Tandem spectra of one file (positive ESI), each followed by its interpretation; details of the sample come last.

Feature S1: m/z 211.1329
93.070[0.17](C7H9+)  95.049[0.21](C6H7O+)  95.086[0.11](C7H11+)  99.044[1.00](C5H7O2+)  105.070[0.12](C8H9+)  107.086[0.13](C8H11+)  109.065[0.39](C7H9O+)  111.080[0.10](C7H11O+)  119.086[0.09](C9H11+)  121.065[0.11]  123.080[0.17]  133.101[0.22]  135.080[0.31]  147.117[0.11](C11H15+)  151.075[0.18](C9H11O2+)  151.112[0.17]  153.091[0.54]  165.091[0.15]  169.122[0.15](C10H17O2+)  175.112[0.30](C12H15O+)  193.122[0.27](C12H17O2+)  211.133[0.16](C12H19O3+ (precursor))
Result: The ion is C12H19O3+. tR 4.0 min.

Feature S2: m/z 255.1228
93.070[0.16](C7H9+)  95.049[0.21](C6H7O+)  99.044[1.00](C5H7O2+)  109.065[0.37](C7H9O+)  111.080[0.85](C7H11O+)  121.065[0.21]  125.060[0.22]  127.075[0.16]  135.044[0.16](C8H7O2+)  135.080[0.16]  139.075[0.76]  149.096[0.34]  159.081[0.22](C11H11O+)  173.096[0.23](C12H13O+)  177.091[0.47](C11H13O2+)  191.107[0.49](C12H15O2+)  195.102[0.25](C11H15O3+)  209.117[0.22](C12H17O3+)  219.102[0.77](C13H15O3+)  219.136[0.19]  237.112[0.79](C13H17O4+)  237.149[0.34]
Result: The ion is C13H19O5+. tR 4.1 min.

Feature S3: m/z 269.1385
95.049[0.49](C6H7O+)  99.044[0.85](C5H7O2+)  109.065[1.00](C7H9O+)  123.080[0.57]  135.080[0.29]  141.091[0.54](C8H13O2+)  145.101[0.36]  149.096[0.34]  151.075[0.37](C9H11O2+)  163.112[0.39](C11H15O+)  169.086[0.61](C9H13O3+)  173.096[0.72](C12H13O+)  175.075[0.28](C11H11O2+)  187.097[0.56](C9H15O4+)  187.112[0.30](C13H15O+)  191.107[0.74](C12H15O2+)  193.086[0.32](C11H13O3+)  205.122[0.41](C13H17O2+)  215.107[0.30](C14H15O2+)  233.117[0.98](C14H17O3+)  251.128[0.67](C14H19O4+)  269.137[0.38](C14H21O5+ (precursor))
Result: The ion is C14H21O5+. tR 4.0 min.

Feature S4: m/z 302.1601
95.049[0.14](C6H7O+)  99.044[0.41](C5H7O2+)  109.065[0.17](C7H9O+)  123.080[0.10]  125.060[0.35]  127.075[0.10]  151.075[0.13](C9H11O2+)  161.096[0.12](C11H13O+)  165.091[0.11]  167.107[0.11]  179.107[0.12](C11H15O2+)  189.091[0.12](C12H13O2+)  203.107[0.19](C13H15O2+)  207.102[0.18](C12H15O3+)  221.117[0.20](C13H17O3+)  231.102[0.23](C14H15O3+)  231.139[0.27]  249.113[0.61](C14H17O4+)  249.149[0.37]  267.124[1.00](C14H19O5+)  267.159[0.21]  285.134[0.29](C14H21O6+)
Result: C14H24NO6+; most likely C14H20O6 as [M+NH4]+. No structure assigned. tR 4.1 min.

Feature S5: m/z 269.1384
81.070[0.29](C6H9+)  93.070[0.32](C7H9+)  95.049[0.45](C6H7O+)  99.044[1.00](C5H7O2+)  109.065[0.85](C7H9O+)  123.080[0.51]  135.080[0.30]  141.091[0.57](C8H13O2+)  145.101[0.37]  149.096[0.34]  151.075[0.33](C9H11O2+)  163.112[0.32](C11H15O+)  169.086[0.58](C9H13O3+)  173.096[0.50](C12H13O+)  187.096[0.41](C9H15O4+)  187.112[0.31](C13H15O+)  191.107[0.65](C12H15O2+)  193.086[0.28](C11H13O3+)  205.122[0.40](C13H17O2+)  215.107[0.28](C14H15O2+)  233.117[0.79](C14H17O3+)  251.128[0.61](C14H19O4+)
Result: The ion is C14H21O5+. tR 4.1 min.

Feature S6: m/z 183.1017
81.070[0.06](C6H9+)  83.049[0.02]  85.065[0.02]  93.070[0.05](C7H9+)  95.049[0.04]  95.086[0.12](C7H11+)  97.065[0.07](C6H9O+)  99.044[1.00](C5H7O2+)  109.065[0.04]  109.101[0.03]  119.086[0.05](C9H11+)  123.080[0.20]  125.060[0.10]  127.075[0.19]  137.096[0.14]  141.091[0.12](C8H13O2+)  147.080[0.06](C10H11O+)  155.107[0.19](C9H15O2+)  165.091[0.16]  183.102[0.34](C10H15O3+ (precursor))
Result: The ion is C10H15O3+. tR 4.1 min.

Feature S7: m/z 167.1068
79.054[0.29](C6H7+)  81.070[0.29](C6H9+)  85.065[0.46](C5H9O+)  91.054[0.16](C7H7+)  93.070[0.23](C7H9+)  95.086[0.14](C7H11+)  97.065[0.10](C6H9O+)  97.101[0.11](C7H13+)  105.070[0.13](C8H9+)  107.049[0.12](C7H7O+)  107.086[0.94](C8H11+)  109.065[1.00](C7H9O+)  111.080[0.05](C7H11O+)  121.065[0.08]  121.101[0.32]  123.080[0.30]  125.060[0.12]  125.096[0.34]  131.086[0.30](C10H11+)  149.060[0.15]  149.096[0.40]  167.107[0.39]
Result: The ion is C10H15O2+. tR 4.1 min.

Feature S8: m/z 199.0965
85.065[0.12](C5H9O+)  93.070[0.33](C7H9+)  95.049[0.93](C6H7O+)  97.065[0.27](C6H9O+)  99.044[0.37](C5H7O2+)  99.080[0.16](C6H11O+)  105.070[0.12](C8H9+)  107.086[0.17](C8H11+)  109.065[0.11](C7H9O+)  111.080[0.32](C7H11O+)  121.065[0.20]  121.101[0.28]  123.080[0.20]  125.060[0.08]  135.080[0.55]  139.075[0.35]  139.112[0.10]  145.101[0.17]  153.091[0.37]  163.075[0.47](C10H11O2+)  163.112[0.09]  181.086[1.00](C10H13O3+)
Result: The ion is C10H15O4+. tR 4.0 min.

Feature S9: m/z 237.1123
93.070[0.11](C7H9+)  95.049[0.13](C6H7O+)  99.044[1.00](C5H7O2+)  109.065[0.31](C7H9O+)  111.080[0.35](C7H11O+)  121.065[0.23]  131.086[0.14](C10H11+)  135.081[0.12]  139.075[0.28]  145.101[0.11]  149.096[0.25]  159.081[0.19](C11H11O+)  161.096[0.12](C11H13O+)  173.096[0.19](C12H13O+)  177.091[0.35](C11H13O2+)  179.070[0.11](C10H11O3+)  191.107[0.29](C12H15O2+)  201.091[0.16](C13H13O2+)  219.068[0.10]  219.102[0.49](C13H15O3+)  219.137[0.15]  237.112[0.49](C13H17O4+ (precursor))
Result: The ion is C13H17O4+. tR 4.1 min.

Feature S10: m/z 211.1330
81.070[0.06](C6H9+)  93.070[0.21](C7H9+)  95.049[0.14](C6H7O+)  95.086[0.10](C7H11+)  99.044[1.00](C5H7O2+)  105.070[0.07](C8H9+)  107.086[0.12](C8H11+)  109.065[0.44](C7H9O+)  109.101[0.05](C8H13+)  111.080[0.09](C7H11O+)  123.080[0.13]  125.096[0.05]  133.101[0.28]  135.080[0.38]  141.091[0.09](C8H13O2+)  147.117[0.05](C11H15+)  151.112[0.15]  153.091[0.95]  169.122[0.15](C10H17O2+)  175.112[0.17](C12H15O+)  193.122[0.22](C12H17O2+)  211.133[0.11](C12H19O3+ (precursor))
Result: The ion is C12H19O3+. tR 4.1 min.

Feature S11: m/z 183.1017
79.054[0.02]  81.070[0.08](C6H9+)  85.065[0.02]  93.070[0.13](C7H9+)  95.049[0.04](C6H7O+)  95.086[0.18](C7H11+)  97.065[0.09](C6H9O+)  99.044[1.00](C5H7O2+)  101.060[0.02]  105.070[0.03]  109.065[0.06](C7H9O+)  109.101[0.06](C8H13+)  119.086[0.09](C9H11+)  123.080[0.31]  125.060[0.17]  127.075[0.19]  137.096[0.30]  141.091[0.12](C8H13O2+)  147.080[0.10](C10H11O+)  155.107[0.20](C9H15O2+)  165.091[0.27]  183.102[0.39](C10H15O3+ (precursor))
Result: The ion is C10H15O3+. tR 4.1 min.

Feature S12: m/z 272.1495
99.044[0.14](C5H7O2+)  109.065[0.08](C7H9O+)  111.080[0.12](C7H11O+)  121.065[0.06]  125.060[0.05]  131.086[0.05](C10H11+)  135.044[0.07](C8H7O2+)  139.075[0.22]  145.101[0.05]  149.096[0.15]  159.080[0.10](C11H11O+)  173.096[0.17](C12H13O+)  177.091[0.24](C11H13O2+)  179.070[0.05](C10H11O3+)  191.107[0.34](C12H15O2+)  195.102[0.07](C11H15O3+)  201.091[0.13](C13H13O2+)  209.117[0.13](C12H17O3+)  219.102[0.75](C13H15O3+)  237.112[1.00](C13H17O4+)  255.123[0.52](C13H19O5+)  272.148[0.05](C13H22NO5+ (precursor))
Result: C13H22NO5+; most likely C13H18O5 as [M+NH4]+. No structure assigned. tR 4.0 min.

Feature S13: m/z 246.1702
93.070[0.06](C7H9+)  95.086[0.06](C7H11+)  99.044[0.34](C5H7O2+)  107.085[0.04]  109.065[0.10](C7H9O+)  111.080[0.03]  123.080[0.06]  129.091[0.04](C7H13O2+)  133.101[0.14]  135.080[0.15]  141.091[0.11](C8H13O2+)  151.112[0.08]  153.091[0.80]  165.091[0.03]  169.086[0.08](C9H13O3+)  175.112[0.13](C12H15O+)  183.102[0.03]  193.122[0.40](C12H17O2+)  211.098[0.04]  211.133[1.00](C12H19O3+)  229.107[0.05]  229.143[0.06](C12H21O4+)
Result: C12H24NO4+; most likely C12H20O4 as [M+NH4]+. No structure assigned. tR 4.1 min.

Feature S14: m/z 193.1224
91.054[0.10](C7H7+)  93.070[0.24](C7H9+)  95.049[0.10](C6H7O+)  105.070[0.24](C8H9+)  107.086[0.15](C8H11+)  109.065[0.15](C7H9O+)  119.086[0.21](C9H11+)  121.065[0.12]  123.080[0.13]  133.065[0.08](C9H9O+)  133.101[0.42]  135.080[0.48]  147.081[0.19](C10H11O+)  147.117[0.22](C11H15+)  151.076[0.13](C9H11O2+)  151.112[0.27]  157.101[0.12](C12H13+)  165.091[0.09]  165.128[0.08](C11H17O+)  175.076[0.09]  175.112[0.34](C12H15O+)  193.122[1.00](C12H17O2+ (precursor))
Result: The ion is C12H17O2+. tR 4.1 min.

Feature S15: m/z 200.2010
100.112[0.38](C6H14N+)  123.080[0.07]  137.096[0.04]  142.159[1.00](C9H20N+)  165.091[0.05]  183.102[0.03]  200.201[0.25](C12H26NO+ (precursor))
Result: C12H26NO+; most likely C12H25NO as [M+H]+. No structure assigned. tR 4.1 min.
Structure candidates for C12H25NO [M+H]+, most likely first: 4-(dibutylamino)butan-2-one, CCCCN(CCCC)CCC(C)=O, p=0.11; not listed, p=0.89

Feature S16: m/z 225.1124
97.065[0.25](C6H9O+)  99.044[0.78](C5H7O2+)  105.070[0.17](C8H9+)  107.086[0.28](C8H11+)  109.065[0.46](C7H9O+)  119.086[0.24](C9H11+)  121.065[0.23]  123.080[0.26]  125.060[0.25]  125.096[1.00]  137.096[0.16]  147.080[0.28](C10H11O+)  147.117[0.24](C11H15+)  149.060[0.27](C9H9O2+)  149.096[0.46]  161.096[0.27](C11H13O+)  165.091[0.57]  167.070[0.35](C9H11O3+)  167.107[0.77]  179.107[0.25](C11H15O2+)  207.102[0.48](C12H15O3+)  225.112[0.27](C12H17O4+ (precursor))
Result: The ion is C12H17O4+. tR 4.1 min.

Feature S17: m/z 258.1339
99.044[0.19](C5H7O2+)  100.112[0.37]  111.080[0.20](C7H11O+)  112.084[0.17]  125.060[0.12]  135.080[0.14]  142.159[0.93]  145.101[0.15]  159.117[0.16]  163.075[0.20](C10H11O2+)  163.112[0.14](C11H15O+)  177.091[0.44](C11H13O2+)  177.127[0.17]  181.086[0.50](C10H13O3+)  195.102[0.42](C11H15O3+)  195.138[0.13]  205.086[0.72](C12H13O3+)  205.122[0.42]  223.097[0.84](C12H15O4+)  223.132[0.42]  241.107[1.00](C12H17O5+)  241.143[0.20]
Result: The ion is C12H20NO5+. tR 4.0 min.

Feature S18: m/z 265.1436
85.065[0.25](C5H9O+)  93.070[0.36](C7H9+)  95.049[0.30](C6H7O+)  99.044[0.99](C5H7O2+)  109.065[0.49](C7H9O+)  123.080[0.35]  135.081[0.26]  137.060[0.26](C8H9O2+)  147.081[0.30](C10H11O+)  149.096[0.33]  159.117[0.26](C12H15+)  161.096[0.31](C11H13O+)  165.091[0.44]  187.112[0.49](C13H15O+)  189.091[0.48](C12H13O2+)  205.086[0.26](C12H13O3+)  205.122[0.60](C13H17O2+)  207.102[0.34](C12H15O3+)  229.122[0.44](C15H17O2+)  247.096[0.26]  247.133[0.83](C15H19O3+)  265.143[1.00](C15H21O4+ (precursor))
Result: The ion is C15H21O4+. tR 4.0 min.

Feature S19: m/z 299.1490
93.070[0.25](C7H9+)  95.049[0.94](C6H7O+)  95.086[0.33](C7H11+)  99.044[1.00](C5H7O2+)  107.086[0.26](C8H11+)  109.065[0.49](C7H9O+)  113.042[0.24]  119.086[0.25](C9H11+)  123.080[0.32]  125.060[0.24]  135.080[0.25]  145.101[0.32]  149.096[0.24]  153.091[0.34]  155.053[0.28]  165.091[0.32]  203.107[0.24](C13H15O2+)  205.068[0.32]  221.118[0.24](C13H17O3+)  223.079[0.32]  263.131[0.35]  281.139[0.23](C15H21O5+)
Result: C15H23O6+; most likely C15H22O6 as [M+H]+. No structure assigned. tR 4.0 min.

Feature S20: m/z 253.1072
99.044[0.78](C5H7O2+)  109.065[0.71](C7H9O+)  119.086[0.41](C9H11+)  123.044[0.42](C7H7O2+)  125.060[0.67]  135.080[0.44]  147.080[0.52](C10H11O+)  159.081[0.84](C11H11O+)  161.096[0.38](C11H13O+)  165.091[0.42]  175.076[0.86](C11H11O2+)  175.112[0.95](C12H15O+)  189.091[1.00](C12H13O2+)  189.127[0.43]  193.086[0.55](C11H13O3+)  199.112[0.38]  207.102[0.84](C12H15O3+)  217.087[0.62](C13H13O3+)  217.122[0.64]  235.097[0.91](C13H15O4+)  235.133[0.67]  253.107[0.50](C13H17O5+ (precursor))
Result: The ion is C13H17O5+. tR 4.0 min.

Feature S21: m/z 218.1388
81.070[0.04]  93.070[0.02]  95.086[0.09](C7H11+)  97.065[0.03]  99.044[0.15](C5H7O2+)  105.070[0.08](C8H9+)  107.086[0.03]  109.065[0.02]  113.060[0.04]  123.080[0.20]  125.060[0.48]  127.075[0.04]  133.065[0.03]  137.096[0.04]  141.091[0.08](C8H13O2+)  151.075[1.00](C9H11O2+)  155.107[0.07](C9H15O2+)  165.091[0.13]  169.086[0.84](C9H13O3+)  183.102[0.48](C10H15O3+)
Result: The ion is C10H20NO4+. tR 4.1 min.

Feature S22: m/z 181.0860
79.054[0.12](C6H7+)  85.065[0.14](C5H9O+)  93.070[0.54](C7H9+)  95.049[0.32](C6H7O+)  99.044[0.30](C5H7O2+)  99.080[0.18](C6H11O+)  105.070[0.17](C8H9+)  107.086[0.25](C8H11+)  109.065[0.11](C7H9O+)  111.081[0.18](C7H11O+)  121.065[0.39]  121.101[0.67]  123.044[0.17](C7H7O2+)  123.080[0.41]  135.080[0.70]  139.075[0.23]  139.112[0.20]  145.101[0.13]  153.091[0.16]  163.075[0.50](C10H11O2+)  163.112[0.12]  181.086[1.00](C10H13O3+ (precursor))
Result: The ion is C10H13O3+. tR 4.1 min.

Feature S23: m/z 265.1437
93.070[0.39](C7H9+)  95.049[0.27](C6H7O+)  99.044[1.00](C5H7O2+)  109.065[0.45](C7H9O+)  123.081[0.31]  145.101[0.26]  147.081[0.31](C10H11O+)  149.096[0.27]  151.076[0.27](C9H11O2+)  159.117[0.26](C12H15+)  161.096[0.36](C11H13O+)  165.091[0.29]  177.091[0.23](C11H13O2+)  187.112[0.53](C13H15O+)  189.091[0.58](C12H13O2+)  201.128[0.24](C14H17O+)  205.122[0.57](C13H17O2+)  207.102[0.31](C12H15O3+)  229.123[0.55](C15H17O2+)  247.097[0.23]  247.133[0.78](C15H19O3+)  265.143[0.87](C15H21O4+ (precursor))
Result: The ion is C15H21O4+. tR 4.1 min.

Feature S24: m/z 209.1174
93.070[0.22](C7H9+)  95.049[0.33](C6H7O+)  99.044[0.39](C5H7O2+)  107.086[0.38](C8H11+)  109.065[0.60](C7H9O+)  111.080[0.26](C7H11O+)  121.065[0.22]  121.101[0.28]  123.080[0.23]  125.060[0.21]  131.086[0.29](C10H11+)  135.080[0.24]  145.101[0.29]  147.081[0.26](C10H11O+)  149.096[0.97]  151.075[1.00](C9H11O2+)  163.075[0.48](C10H11O2+)  163.112[0.30](C11H15O+)  167.070[0.22](C9H11O3+)  167.107[0.30]  191.107[0.63](C12H15O2+)  209.117[0.56](C12H17O3+ (precursor))
Result: The ion is C12H17O3+. tR 4.0 min.

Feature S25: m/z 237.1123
93.070[0.24](C7H9+)  95.049[0.32](C6H7O+)  99.044[0.69](C5H7O2+)  109.065[0.65](C7H9O+)  111.080[0.43](C7H11O+)  121.065[0.48]  131.086[0.30](C10H11+)  135.081[0.27]  137.060[0.23](C8H9O2+)  139.075[0.32]  145.101[0.23]  149.096[0.51]  159.081[0.35](C11H11O+)  161.096[0.28](C11H13O+)  173.096[0.40](C12H13O+)  177.091[0.82](C11H13O2+)  179.070[0.24](C10H11O3+)  191.107[0.60](C12H15O2+)  201.091[0.28](C13H13O2+)  219.102[0.98](C13H15O3+)  219.136[0.26]  237.112[1.00](C13H17O4+ (precursor))
Result: The ion is C13H17O4+. tR 4.0 min.

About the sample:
Source given for the study: environmental samples
Mass spectrometer: Q Exactive
Study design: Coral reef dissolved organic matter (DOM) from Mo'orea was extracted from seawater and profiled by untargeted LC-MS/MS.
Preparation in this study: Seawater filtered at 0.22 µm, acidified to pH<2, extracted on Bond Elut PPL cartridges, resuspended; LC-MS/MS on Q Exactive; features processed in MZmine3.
Method: Q Exactive LC-MS/MS, PPL extract
Setting: coral reef, Mo'orea
Material: seawater DOM (PPL extract)
Title: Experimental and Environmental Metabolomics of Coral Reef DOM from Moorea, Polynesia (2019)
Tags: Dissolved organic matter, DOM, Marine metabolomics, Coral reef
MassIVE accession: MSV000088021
